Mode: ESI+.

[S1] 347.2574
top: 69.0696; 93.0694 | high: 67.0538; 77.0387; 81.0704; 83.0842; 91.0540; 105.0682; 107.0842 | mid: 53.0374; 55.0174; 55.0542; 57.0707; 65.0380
The ion is C22H35O3+. Estimated probability 1.00. Observed at 14.1 min.
Fragment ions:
  93.0694 = C7H9+
  91.0540 = C7H7+
  81.0704 = C6H9+
  77.0387 = C6H5+
  69.0696 = C5H9+
  67.0538 = C5H7+
  65.0380 = C5H5+
  57.0707 = C4H9+
  55.0542 = C4H7+
  55.0174 = C3H3O+
Candidates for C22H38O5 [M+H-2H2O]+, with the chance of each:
  0.19 misoprostol, CCCCC(C)(O)CC=CC1C(O)CC(=O)C1CCCCCCC(=O)OC
  0.06 15(R)-15-methyl Prostaglandin F2-alpha methyl ester, CCCCCC(C)(O)C=CC1C(O)CC(O)C1CC=CCCCC(=O)OC
  0.75 something else

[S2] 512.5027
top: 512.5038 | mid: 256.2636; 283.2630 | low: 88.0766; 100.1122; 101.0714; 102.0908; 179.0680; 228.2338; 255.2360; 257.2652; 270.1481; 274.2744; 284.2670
The ion is C32H66NO3+. Likely class: Fatty Acyls. Estimated probability 0.94. Observed at 14.1 min.
Fragment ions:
  512.5038 = C32H66NO3+ (precursor)
  283.2630 = C18H35O2+
  274.2744 = C16H36NO2+
  256.2636 = C16H34NO+
  102.0908 = C5H12NO+
  100.1122 = C6H14N+
  88.0766 = C4H10NO+

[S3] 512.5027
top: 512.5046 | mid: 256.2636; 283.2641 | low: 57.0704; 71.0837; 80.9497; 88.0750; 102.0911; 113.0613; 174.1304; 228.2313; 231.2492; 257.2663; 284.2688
The ion is C32H66NO3+. Likely class: Fatty Acyls. Estimated probability 0.96. Observed at 14.2 min.
Fragment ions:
  512.5046 = C32H66NO3+ (precursor)
  283.2641 = C18H35O2+
  256.2636 = C16H34NO+
  102.0911 = C5H12NO+
  88.0750 = C4H10NO+
  57.0704 = C4H9+
Candidates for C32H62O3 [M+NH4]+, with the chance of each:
  0.10 17-oxodotriacontanoic acid, CCCCCCCCCCCCCCCC(=O)CCCCCCCCCCCCCCCC(=O)O
  0.05 10-oxodotriacontanoic acid, CCCCCCCCCCCCCCCCCCCCCCC(=O)CCCCCCCCC(=O)O
  0.85 something else

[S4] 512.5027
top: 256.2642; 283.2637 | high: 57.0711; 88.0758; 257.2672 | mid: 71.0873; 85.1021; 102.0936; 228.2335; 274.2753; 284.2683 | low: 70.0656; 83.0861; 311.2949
The ion is C32H66NO3+. Estimated probability 0.99. Observed at 14.2 min.
Fragment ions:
  311.2949 = C20H39O2+
  283.2637 = C18H35O2+
  274.2753 = C16H36NO2+
  256.2642 = C16H34NO+
  228.2335 = C14H30NO+
  85.1021 = C6H13+
  83.0861 = C6H11+

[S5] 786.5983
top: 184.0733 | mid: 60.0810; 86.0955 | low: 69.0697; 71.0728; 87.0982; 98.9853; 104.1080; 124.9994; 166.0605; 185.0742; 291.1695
[M+H]+ of PC 36:2, C44H84NO8P (rule-based lipid annotation). Observed at 14.2 min.
Fragment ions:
  184.0733 = C5H15NO4P+
  104.1080 = C5H14NO+
  60.0810 = C3H10N+

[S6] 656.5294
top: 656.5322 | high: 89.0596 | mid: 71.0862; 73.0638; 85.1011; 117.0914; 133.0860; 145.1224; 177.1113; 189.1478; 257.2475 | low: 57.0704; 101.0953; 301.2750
Ion C34H74NO10+, likely [M+NH4]+ of C34H70O10; structure open. Likely class: Organooxygen compounds. Estimated probability 0.81. Observed at 14.3 min.
Fragment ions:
  656.5322 = C34H74NO10+ (precursor)
  301.2750 = C18H37O3+
  257.2475 = C16H33O2+
  189.1478 = C10H21O3+
  145.1224 = C8H17O2+
  117.0914 = C6H13O2+
  101.0953 = C6H13O+
  85.1011 = C6H13+
  71.0862 = C5H11+
  57.0704 = C4H9+
Candidates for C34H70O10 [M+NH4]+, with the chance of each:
  0.49 CCCCCCCCCCCCCCCCOCCOCCOCCOCCOCCOCCOCCOCCOCCO
  0.10 CCCCCCCCCCCCOCCOCCOCCOCCOCCOCCOCCOCCOCCOCCCC
  0.41 something else

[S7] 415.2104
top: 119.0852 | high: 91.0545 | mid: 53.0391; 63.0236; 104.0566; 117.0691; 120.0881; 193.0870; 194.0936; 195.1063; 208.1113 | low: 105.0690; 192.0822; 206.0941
The ion is C24H31O6+. Estimated probability 0.98. Observed at 14.3 min.
Fragment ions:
  194.0936 = C11H14O3+•
  193.0870 = C11H13O3+
  119.0852 = C9H11+
  117.0691 = C9H9+
  91.0545 = C7H7+
  63.0236 = C5H3+
  53.0391 = C4H5+

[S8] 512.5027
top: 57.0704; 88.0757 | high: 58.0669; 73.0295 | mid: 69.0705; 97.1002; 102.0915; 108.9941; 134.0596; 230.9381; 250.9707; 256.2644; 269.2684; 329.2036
The ion is C32H66NO3+. Estimated probability 0.90. Observed at 14.3 min.
Fragment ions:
  256.2644 = C16H34NO+
  73.0295 = C3H5O2+
  69.0705 = C5H9+
  57.0704 = C4H9+

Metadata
Species: Tolypocladium inflatum
MS platform: 6545 Q-TOF LC/MS
Preparation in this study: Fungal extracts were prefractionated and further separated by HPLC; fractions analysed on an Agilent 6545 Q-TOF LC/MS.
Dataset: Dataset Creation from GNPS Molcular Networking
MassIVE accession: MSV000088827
